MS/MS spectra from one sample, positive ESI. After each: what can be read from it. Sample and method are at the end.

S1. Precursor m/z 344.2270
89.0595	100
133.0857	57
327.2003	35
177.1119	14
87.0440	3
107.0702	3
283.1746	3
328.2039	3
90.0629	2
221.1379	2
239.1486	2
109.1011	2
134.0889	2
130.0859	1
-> heptaethylene glycol, OCCOCCOCCOCCOCCOCCOCCO; C14H30O8, [M+NH4]+. No standard was run. Class: Organooxygen compounds. Eluted at 145 s.
Candidates for C14H30O8 [M+NH4]+, with the chance of each: heptaethylene glycol, OCCOCCOCCOCCOCCOCCOCCO, p=0.96; none of these, p=0.04
Peak formulas, by exact mass: 89.0595 C4H9O2+ (*CCOCCO); 133.0857 C6H13O3+ (*CCOCCOCCO); 177.1119 C8H17O4+ (*CCOCCOCCOCCO); 327.2003 C14H31O8+ loss of NH3

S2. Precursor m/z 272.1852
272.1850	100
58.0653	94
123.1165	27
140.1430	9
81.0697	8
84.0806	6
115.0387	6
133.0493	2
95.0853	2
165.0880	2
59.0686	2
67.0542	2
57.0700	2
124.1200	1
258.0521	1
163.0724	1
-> C14H26NO4+; most likely C14H25NO4 as [M+H]+. No structure assigned. Class: Fatty Acyls. Eluted at 147 s.
Candidates for C14H25NO4 [M+H]+, with the chance of each: COC(=O)CCC(=O)OC1CC(C)(C)NC(C)(C)C1, p=0.25; CC1(C)CC(OC(=O)CCCC(=O)O)CC(C)(C)N1, p=0.23; CC(CC(=O)OC1CC(C)(C)NC(C)(C)C1)C(=O)O, p=0.04; none of these, p=0.48
Peak formulas, by exact mass: 58.0653 C3H8N+; 81.0697 C6H9+; 84.0806 C5H10N+; 115.0387 C5H7O3+; 123.1165 C9H15+; 140.1430 C9H18N+; 272.1850 precursor

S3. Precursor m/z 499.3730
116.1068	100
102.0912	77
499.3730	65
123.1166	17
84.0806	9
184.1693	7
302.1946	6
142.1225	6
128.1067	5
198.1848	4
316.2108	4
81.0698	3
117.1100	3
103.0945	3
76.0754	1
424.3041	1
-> C27H51N2O6+; most likely C27H50N2O6 as [M+H]+. No structure assigned. Eluted at 147 s.
Peak formulas, by exact mass: 84.0806 C5H10N+; 102.0912 C5H12NO+; 116.1068 C6H14NO+; 123.1166 C9H15+; 128.1067 C7H14NO+; 142.1225 C8H16NO+; 184.1693 C11H22NO+; 198.1848 C12H24NO+; 302.1946 C15H28NO5+; 499.3730 precursor

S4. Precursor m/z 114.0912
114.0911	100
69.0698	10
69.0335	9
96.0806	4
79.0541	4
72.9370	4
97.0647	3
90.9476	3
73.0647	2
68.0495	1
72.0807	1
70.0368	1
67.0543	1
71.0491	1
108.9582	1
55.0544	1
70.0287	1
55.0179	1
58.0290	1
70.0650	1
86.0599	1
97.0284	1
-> The ion is C6H12NO+. Eluted at 148 s.
Peak formulas, by exact mass: 55.0179 C3H3O+ loss of C3H9N; 55.0544 C4H7+ loss of C2H5NO; 58.0290 C2H4NO+ loss of C4H8; 67.0543 C5H7+ loss of CH5NO; 68.0495 C4H6N+ loss of C2H6O; 69.0335 C4H5O+ loss of C2H7N; 69.0698 C5H9+ loss of CH3NO; 70.0287 C3H4NO+ loss of C3H8; 70.0650 C4H8N+ loss of C2H4O; 71.0491 C4H7O+ loss of C2H5N; 72.0807 C4H10N+ loss of C2H2O; 73.0647 C4H9O+ loss of C2H3N; 79.0541 C6H7+ loss of H2O + NH3; 86.0599 C4H8NO+ loss of C2H4; 96.0806 C6H10N+ loss of H2O; 97.0647 C6H9O+ loss of NH3; 114.0911 precursor

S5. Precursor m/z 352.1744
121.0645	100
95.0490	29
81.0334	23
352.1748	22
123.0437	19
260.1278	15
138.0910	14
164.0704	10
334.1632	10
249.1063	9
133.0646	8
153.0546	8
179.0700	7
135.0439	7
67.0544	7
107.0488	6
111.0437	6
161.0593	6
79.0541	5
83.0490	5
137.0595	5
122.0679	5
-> C18H26NO6+; most likely C18H25NO6 as [M+H]+. No structure assigned. Eluted at 148 s.
Candidates for C18H25NO6 [M+H]+, with the chance of each: CC(O)C(O)C(O)C(O)C=CC=CC(=O)NCCc1ccc(O)cc1 (in silico), p=0.21; none of these, p=0.79
Peak formulas, by exact mass: 67.0544 C5H7+; 79.0541 C6H7+; 81.0334 C5H5O+; 83.0490 C5H7O+; 95.0490 C6H7O+; 107.0488 C7H7O+; 111.0437 C6H7O2+; 121.0645 C8H9O+; 123.0437 C7H7O2+; 133.0646 C9H9O+; 135.0439 C8H7O2+; 137.0595 C8H9O2+; 138.0910 C8H12NO+; 153.0546 C8H9O3+; 161.0593 C10H9O2+; 164.0704 C9H10NO2+; 179.0700 C10H11O3+; 260.1278 C15H18NO3+ loss of C3H8O3; 334.1632 C18H24NO5+ loss of H2O; 352.1748 precursor

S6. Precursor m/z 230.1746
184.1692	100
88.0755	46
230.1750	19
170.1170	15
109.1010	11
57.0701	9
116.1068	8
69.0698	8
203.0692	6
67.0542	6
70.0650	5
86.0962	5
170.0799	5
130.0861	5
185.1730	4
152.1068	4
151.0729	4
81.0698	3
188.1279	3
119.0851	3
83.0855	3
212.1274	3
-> C12H24NO3+; most likely C12H23NO3 as [M+H]+. No structure assigned. Eluted at 151 s.
Peak formulas, by exact mass: 57.0701 C4H9+; 67.0542 C5H7+; 69.0698 C5H9+; 70.0650 C4H8N+; 86.0962 C5H12N+; 88.0755 C4H10NO+; 109.1010 C8H13+; 116.1068 C6H14NO+; 130.0861 C6H12NO2+; 152.1068 C9H14NO+ loss of C3H10O2; 170.1170 C9H16NO2+ loss of C3H8O; 184.1692 C11H22NO+ loss of CH2O2; 230.1750 precursor

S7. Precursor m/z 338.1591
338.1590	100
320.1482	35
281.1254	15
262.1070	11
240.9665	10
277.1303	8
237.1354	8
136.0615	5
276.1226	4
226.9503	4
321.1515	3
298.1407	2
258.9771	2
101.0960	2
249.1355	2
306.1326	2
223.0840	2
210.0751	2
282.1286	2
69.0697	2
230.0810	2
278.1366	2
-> Formula C17H23NO6 ([M+H]+), rings plus double bonds: 7. No structure assigned. Eluted at 156 s.
Peak formulas, by exact mass: 69.0697 C5H9+; 101.0960 C6H13O+; 210.0751 C10H12NO4+; 237.1354 C13H19NO3+•; 262.1070 C14H16NO4+ loss of C3H8O2; 276.1226 C15H18NO4+ loss of C2H6O2; 277.1303 C15H19NO4+•; 281.1254 C14H19NO5+•; 306.1326 C16H20NO5+ loss of CH4O; 320.1482 C17H22NO5+ loss of H2O; 338.1590 precursor

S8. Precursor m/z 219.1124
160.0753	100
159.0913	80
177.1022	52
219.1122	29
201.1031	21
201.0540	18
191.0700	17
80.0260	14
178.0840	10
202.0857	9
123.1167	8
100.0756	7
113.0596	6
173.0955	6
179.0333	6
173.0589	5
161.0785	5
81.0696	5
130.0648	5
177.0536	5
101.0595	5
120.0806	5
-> C12H15N2O2+; most likely C12H14N2O2 as [M+H]+. No structure assigned. Class: Indoles and derivatives. Eluted at 156 s.
Peak formulas, by exact mass: 80.0260 C5H4O+•; 81.0696 C6H9+; 100.0756 C5H10NO+; 101.0595 C5H9O2+; 113.0596 C6H9O2+; 120.0806 C8H10N+ loss of C4H5NO2; 123.1167 C9H15+ loss of C3N2O2; 130.0648 C9H8N+ loss of C3H7NO2; 159.0913 C10H11N2+ loss of C2H4O2; 160.0753 C10H10NO+ loss of C2H5NO; 173.0589 C11H9O2+ loss of CH6N2; 177.1022 C10H13N2O+ loss of C2H2O; 202.0857 C12H12NO2+ loss of NH3; 219.1122 precursor

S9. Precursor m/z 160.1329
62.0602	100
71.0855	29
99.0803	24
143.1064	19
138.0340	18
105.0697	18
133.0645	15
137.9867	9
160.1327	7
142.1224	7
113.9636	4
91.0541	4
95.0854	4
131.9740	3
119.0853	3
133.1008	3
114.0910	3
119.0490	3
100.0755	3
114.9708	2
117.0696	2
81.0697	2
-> The ion is C8H18NO2+. Eluted at 157 s.
Peak formulas, by exact mass: 62.0602 C2H8NO+ loss of C6H10O; 71.0855 C5H11+ loss of C3H7NO2; 99.0803 C6H11O+ loss of C2H7NO; 142.1224 C8H16NO+ loss of H2O; 143.1064 C8H15O2+ loss of NH3; 160.1327 precursor

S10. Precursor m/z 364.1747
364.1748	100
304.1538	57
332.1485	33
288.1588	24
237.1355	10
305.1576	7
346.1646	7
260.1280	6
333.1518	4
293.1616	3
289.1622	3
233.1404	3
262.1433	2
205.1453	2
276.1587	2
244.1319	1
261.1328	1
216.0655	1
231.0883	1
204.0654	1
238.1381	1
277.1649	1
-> The ion is C19H26NO6+. Eluted at 159 s.
Peak formulas, by exact mass: 237.1355 C13H19NO3+•; 260.1280 C15H18NO3+; 262.1433 C15H20NO3+; 288.1588 C17H22NO3+ loss of C2H4O3; 304.1538 C17H22NO4+ loss of C2H4O2; 332.1485 C18H22NO5+ loss of CH4O; 346.1646 C19H24NO5+ loss of H2O; 364.1748 precursor

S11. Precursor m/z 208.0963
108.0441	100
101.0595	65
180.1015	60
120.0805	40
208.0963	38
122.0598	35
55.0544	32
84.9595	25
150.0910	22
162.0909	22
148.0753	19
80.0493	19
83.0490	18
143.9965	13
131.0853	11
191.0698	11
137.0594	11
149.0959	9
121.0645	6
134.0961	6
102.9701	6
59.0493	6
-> The ion is C11H14NO3+. Eluted at 161 s.
Peak formulas, by exact mass: 55.0544 C4H7+; 59.0493 C3H7O+; 80.0493 C5H6N+; 83.0490 C5H7O+; 101.0595 C5H9O2+; 108.0441 C6H6NO+; 120.0805 C8H10N+ loss of C3H4O3; 121.0645 C8H9O+ loss of C3H5NO2; 122.0598 C7H8NO+ loss of C4H6O2; 131.0853 C10H11+ loss of CH3NO3; 134.0961 C9H12N+ loss of C2H2O3; 137.0594 C8H9O2+ loss of C3H5NO; 148.0753 C9H10NO+ loss of C2H4O2; 149.0959 C10H13O+ loss of CHNO2; 150.0910 C9H12NO+ loss of C2H2O2; 162.0909 C10H12NO+ loss of CH2O2; 180.1015 C10H14NO2+ loss of CO; 191.0698 C11H11O3+ loss of NH3; 208.0963 precursor

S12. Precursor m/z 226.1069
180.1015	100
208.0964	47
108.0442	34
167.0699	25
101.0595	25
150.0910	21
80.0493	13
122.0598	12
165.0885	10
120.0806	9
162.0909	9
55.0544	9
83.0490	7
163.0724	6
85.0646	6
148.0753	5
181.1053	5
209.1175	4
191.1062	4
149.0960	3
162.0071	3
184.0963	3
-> C11H16NO4+; most likely C11H15NO4 as [M+H]+. No structure assigned. Eluted at 162 s.
Candidates for C11H15NO4 [M+H]+, with the chance of each: 5-[2-formyl-5-(hydroxymethyl)pyrrol-1-yl]pentanoic acid, O=Cc1ccc(CO)n1CCCCC(=O)O (in silico), p=0.11; none of these, p=0.89
Peak formulas, by exact mass: 55.0544 C4H7+; 80.0493 C5H6N+; 83.0490 C5H7O+; 85.0646 C5H9O+; 101.0595 C5H9O2+; 108.0442 C6H6NO+; 120.0806 C8H10N+; 122.0598 C7H8NO+; 148.0753 C9H10NO+ loss of C2H6O3; 150.0910 C9H12NO+ loss of C2H4O3; 162.0909 C10H12NO+ loss of CH2O2 + H2O; 167.0699 C9H11O3+ loss of C2H5NO; 180.1015 C10H14NO2+ loss of CH2O2; 208.0964 C11H14NO3+ loss of H2O

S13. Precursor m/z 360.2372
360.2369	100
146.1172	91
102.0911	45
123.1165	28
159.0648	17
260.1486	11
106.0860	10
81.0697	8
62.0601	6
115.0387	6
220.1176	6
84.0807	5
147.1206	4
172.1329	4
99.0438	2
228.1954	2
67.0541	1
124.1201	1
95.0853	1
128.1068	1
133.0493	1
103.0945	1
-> C18H34NO6+; most likely C18H33NO6 as [M+H]+. No structure assigned. Eluted at 162 s.
Candidates for C18H33NO6 [M+H]+, with the chance of each: COC(=O)CCC(=O)OC1CC(C)(C)N(OCC(C)(C)O)C(C)(C)C1, p=0.04; CC(C)(O)CON1C(C)(C)CC(OC(=O)CCCC(=O)O)CC1(C)C, p=0.03; CC1(C)CC(O)CC(C)(C)N1CCOCCOC(=O)CCCC(=O)O (in silico), p=0.03; none of these, p=0.90
Peak formulas, by exact mass: 62.0601 C2H8NO+; 81.0697 C6H9+; 84.0807 C5H10N+; 102.0911 C5H12NO+; 106.0860 C4H12NO2+; 115.0387 C5H7O3+; 123.1165 C9H15+; 146.1172 C7H16NO2+; 159.0648 C7H11O4+; 172.1329 C9H18NO2+; 220.1176 C9H18NO5+; 260.1486 C12H22NO5+; 360.2369 precursor

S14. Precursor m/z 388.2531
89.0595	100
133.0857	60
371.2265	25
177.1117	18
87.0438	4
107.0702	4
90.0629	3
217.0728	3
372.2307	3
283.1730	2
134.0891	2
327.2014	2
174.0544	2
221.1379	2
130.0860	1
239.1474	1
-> Octaethylene glycol, OCCOCCOCCOCCOCCOCCOCCOCCO; C16H34O9, [M+NH4]+. No standard was run. Class: Organooxygen compounds. Eluted at 162 s.
Candidates for C16H34O9 [M+NH4]+, with the chance of each: Octaethylene glycol, OCCOCCOCCOCCOCCOCCOCCOCCO, p=0.90; none of these, p=0.10
Peak formulas, by exact mass: 87.0438 C4H7O2+; 89.0595 C4H9O2+ (*CCOCCO); 133.0857 C6H13O3+ (*CCOCCOCCO); 177.1117 C8H17O4+ (*CCOCCOCCOCCO); 371.2265 C16H35O9+ loss of NH3

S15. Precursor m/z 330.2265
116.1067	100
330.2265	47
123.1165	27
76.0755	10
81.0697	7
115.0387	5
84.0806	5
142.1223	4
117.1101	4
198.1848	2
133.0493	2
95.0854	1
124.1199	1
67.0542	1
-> C17H32NO5+; most likely C17H31NO5 as [M+H]+. No structure assigned. Eluted at 163 s.
Candidates for C17H31NO5 [M+H]+, with the chance of each: COCCN1C(C)(C)CC(OC(=O)CCCC(=O)O)CC1(C)C (in silico), p=0.09; COCCN1C(C)(C)CC(OC(=O)CCC(=O)OC)CC1(C)C (in silico), p=0.06; none of these, p=0.85
Peak formulas, by exact mass: 76.0755 C3H10NO+; 81.0697 C6H9+; 84.0806 C5H10N+; 115.0387 C5H7O3+; 116.1067 C6H14NO+; 123.1165 C9H15+; 142.1223 C8H16NO+; 330.2265 precursor

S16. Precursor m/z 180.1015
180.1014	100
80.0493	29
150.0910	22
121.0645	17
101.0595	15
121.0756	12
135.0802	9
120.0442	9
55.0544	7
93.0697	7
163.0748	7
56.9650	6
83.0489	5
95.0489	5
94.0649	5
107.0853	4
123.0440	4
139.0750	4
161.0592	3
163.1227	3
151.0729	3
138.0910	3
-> The ion is C10H14NO2+. Eluted at 163 s.
Peak formulas, by exact mass: 55.0544 C4H7+; 80.0493 C5H6N+; 83.0489 C5H7O+ loss of C5H7NO; 93.0697 C7H9+ loss of C3H5NO2; 94.0649 C6H8N+ loss of C4H6O2; 95.0489 C6H7O+ loss of C4H7NO; 101.0595 C5H9O2+ loss of C5H5N; 107.0853 C8H11+ loss of C2H3NO2; 120.0442 C7H6NO+ loss of C3H8O; 121.0645 C8H9O+ loss of C2H5NO; 123.0440 C7H7O2+ loss of C3H7N; 135.0802 C9H11O+ loss of CH3NO; 138.0910 C8H12NO+ loss of C2H2O; 139.0750 C8H11O2+ loss of C2H3N; 150.0910 C9H12NO+ loss of CH2O; 163.0748 C10H11O2+ loss of NH3; 180.1014 precursor

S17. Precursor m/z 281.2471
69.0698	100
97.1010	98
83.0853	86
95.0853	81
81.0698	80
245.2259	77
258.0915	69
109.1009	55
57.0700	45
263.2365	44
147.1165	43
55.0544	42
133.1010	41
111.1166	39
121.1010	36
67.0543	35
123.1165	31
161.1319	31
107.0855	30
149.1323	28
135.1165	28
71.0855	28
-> [M+H]+ of FA 18:2, C18H32O2; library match, given at the level the spectrum supports. Eluted at 165 s.
Peak formulas, by exact mass: 57.0700 C4H9+; 67.0543 C5H7+; 69.0698 C5H9+; 71.0855 C5H11+; 81.0698 C6H9+; 83.0853 C6H11+; 95.0853 C7H11+; 97.1010 C7H13+; 107.0855 C8H11+; 109.1009 C8H13+; 111.1166 C8H15+; 121.1010 C9H13+; 123.1165 C9H15+; 133.1010 C10H13+; 135.1165 C10H15+; 147.1165 C11H15+; 149.1323 C11H17+; 245.2259 C18H29+ loss of 2 H2O; 263.2365 C18H31O+ loss of H2O

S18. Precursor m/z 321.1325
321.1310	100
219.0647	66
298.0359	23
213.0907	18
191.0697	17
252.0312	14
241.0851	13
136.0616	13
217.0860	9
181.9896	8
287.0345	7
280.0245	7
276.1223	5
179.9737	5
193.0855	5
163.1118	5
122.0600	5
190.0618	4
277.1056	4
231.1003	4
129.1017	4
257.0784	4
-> The ion is C17H21O6+. Eluted at 167 s.
Peak formulas, by exact mass: 163.1118 C11H15O+; 191.0697 C11H11O3+; 193.0855 C11H13O3+; 213.0907 C14H13O2+; 217.0860 C13H13O3+; 219.0647 C12H11O4+; 231.1003 C14H15O3+ loss of C3H6O3; 241.0851 C15H13O3+ loss of C2H8O3; 277.1056 C15H17O5+ loss of C2H4O; 321.1310 precursor

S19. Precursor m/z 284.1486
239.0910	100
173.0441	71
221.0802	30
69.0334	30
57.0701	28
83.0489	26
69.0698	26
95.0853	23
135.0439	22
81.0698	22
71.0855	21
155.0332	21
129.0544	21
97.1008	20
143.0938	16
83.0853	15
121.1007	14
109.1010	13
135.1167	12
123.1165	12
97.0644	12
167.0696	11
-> C14H22NO5+; most likely C14H18O5 as [M+NH4]+. No structure assigned. Eluted at 169 s.
Peak formulas, by exact mass: 57.0701 C4H9+; 69.0334 C4H5O+; 69.0698 C5H9+; 71.0855 C5H11+; 81.0698 C6H9+; 83.0489 C5H7O+; 83.0853 C6H11+; 95.0853 C7H11+; 97.0644 C6H9O+; 97.1008 C7H13+; 109.1010 C8H13+; 121.1007 C9H13+; 123.1165 C9H15+; 129.0544 C6H9O3+; 135.0439 C8H7O2+; 135.1167 C10H15+; 155.0332 C7H7O4+; 167.0696 C9H11O3+; 173.0441 C7H9O5+; 221.0802 C12H13O4+ loss of C2H9NO; 239.0910 C12H15O5+ loss of C2H7N

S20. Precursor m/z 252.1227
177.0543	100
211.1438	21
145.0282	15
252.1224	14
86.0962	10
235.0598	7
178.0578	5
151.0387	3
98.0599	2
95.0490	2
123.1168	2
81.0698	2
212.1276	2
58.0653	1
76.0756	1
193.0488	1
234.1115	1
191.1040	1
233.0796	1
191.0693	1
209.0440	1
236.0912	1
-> C13H18NO4+; most likely C13H17NO4 as [M+H]+. No structure assigned. Eluted at 171 s.
Candidates for C13H17NO4 [M+H]+, with the chance of each: COc1cc(C=CC(=O)NCCCO)ccc1O (in silico), p=0.19; none of these, p=0.81
Peak formulas, by exact mass: 86.0962 C5H12N+; 177.0543 C10H9O3+ loss of C3H9NO; 252.1224 precursor

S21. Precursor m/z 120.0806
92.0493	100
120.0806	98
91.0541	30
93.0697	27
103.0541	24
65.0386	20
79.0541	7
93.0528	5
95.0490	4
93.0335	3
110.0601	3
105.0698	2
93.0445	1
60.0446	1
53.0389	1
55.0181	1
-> The ion is C8H10N+. Eluted at 173 s.
Peak formulas, by exact mass: 65.0386 C5H5+ loss of C3H5N; 79.0541 C6H7+ loss of C2H3N; 91.0541 C7H7+ loss of CH3N; 92.0493 C6H6N+ loss of C2H4; 93.0697 C7H9+ loss of HCN; 103.0541 C8H7+ loss of NH3; 120.0806 precursor

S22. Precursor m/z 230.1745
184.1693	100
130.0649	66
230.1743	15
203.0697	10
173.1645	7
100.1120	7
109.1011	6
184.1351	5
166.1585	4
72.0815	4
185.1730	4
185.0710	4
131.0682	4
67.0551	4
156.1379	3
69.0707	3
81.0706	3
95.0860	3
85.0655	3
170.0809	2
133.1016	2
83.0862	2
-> The ion is C12H24NO3+. Class: Carboxylic acids and derivatives. Eluted at 175 s.
Peak formulas, by exact mass: 72.0815 C4H10N+; 100.1120 C6H14N+; 109.1011 C8H13+; 166.1585 C11H20N+ loss of CH2O2 + H2O; 184.1693 C11H22NO+ loss of CH2O2; 230.1743 precursor

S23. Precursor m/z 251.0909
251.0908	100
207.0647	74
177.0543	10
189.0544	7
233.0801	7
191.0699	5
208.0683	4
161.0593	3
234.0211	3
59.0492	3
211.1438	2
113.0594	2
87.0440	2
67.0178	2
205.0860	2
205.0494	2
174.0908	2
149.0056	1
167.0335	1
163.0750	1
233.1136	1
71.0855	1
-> C13H15O5+; most likely C13H14O5 as [M+H]+. No structure assigned. Eluted at 176 s.
Peak formulas, by exact mass: 161.0593 C10H9O2+ loss of C3H6O3; 177.0543 C10H9O3+ loss of C3H6O2; 189.0544 C11H9O3+ loss of C2H6O2; 191.0699 C11H11O3+ loss of C2H4O2; 207.0647 C11H11O4+ loss of C2H4O; 233.0801 C13H13O4+ loss of H2O; 251.0908 precursor

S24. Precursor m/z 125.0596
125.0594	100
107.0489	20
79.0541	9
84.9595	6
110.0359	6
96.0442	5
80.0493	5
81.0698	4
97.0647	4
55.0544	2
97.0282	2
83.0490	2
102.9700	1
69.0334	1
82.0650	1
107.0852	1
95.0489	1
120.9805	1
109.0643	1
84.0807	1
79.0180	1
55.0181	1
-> The ion is C7H9O2+. Eluted at 180 s.
Peak formulas, by exact mass: 55.0181 C3H3O+ loss of C4H6O; 55.0544 C4H7+ loss of C3H2O2; 69.0334 C4H5O+ loss of C3H4O; 79.0180 C5H3O+ loss of C2H6O; 79.0541 C6H7+ loss of CH2O2; 81.0698 C6H9+ loss of CO2; 83.0490 C5H7O+ loss of C2H2O; 95.0489 C6H7O+ loss of CH2O; 97.0282 C5H5O2+ loss of C2H4; 97.0647 C6H9O+ loss of CO; 107.0489 C7H7O+ loss of H2O; 110.0359 C6H6O2+•; 125.0594 precursor

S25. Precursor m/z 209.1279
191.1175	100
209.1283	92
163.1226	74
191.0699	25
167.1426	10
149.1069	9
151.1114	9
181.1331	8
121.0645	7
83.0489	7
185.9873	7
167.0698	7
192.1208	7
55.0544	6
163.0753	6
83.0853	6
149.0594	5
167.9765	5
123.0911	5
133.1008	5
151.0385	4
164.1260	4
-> The ion is C11H17N2O2+. Eluted at 183 s.
Peak formulas, by exact mass: 55.0544 C4H7+; 83.0489 C5H7O+; 83.0853 C6H11+; 121.0645 C8H9O+ loss of C3H8N2O; 123.0911 C7H11N2+ loss of C4H6O2; 133.1008 C10H13+ loss of CH4N2O2; 149.0594 C9H9O2+ loss of C2H8N2; 149.1069 C9H13N2+ loss of C2H4O2; 151.1114 C10H15O+ loss of CH2N2O; 163.0753 C10H11O2+ loss of CH6N2; 163.1226 C10H15N2+ loss of CH2O2; 181.1331 C10H17N2O+ loss of CO; 191.1175 C11H15N2O+ loss of H2O; 209.1283 precursor

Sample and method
Organism: Alternaria
Acquired on: Q Exactive
Study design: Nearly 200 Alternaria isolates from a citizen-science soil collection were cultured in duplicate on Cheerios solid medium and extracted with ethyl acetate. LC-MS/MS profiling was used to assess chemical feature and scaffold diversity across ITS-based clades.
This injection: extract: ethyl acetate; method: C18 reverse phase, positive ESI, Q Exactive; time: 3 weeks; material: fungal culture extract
Dataset: Chemical and Genetic Fungal Diversity
Tags: LCMS, ALTERNARIA
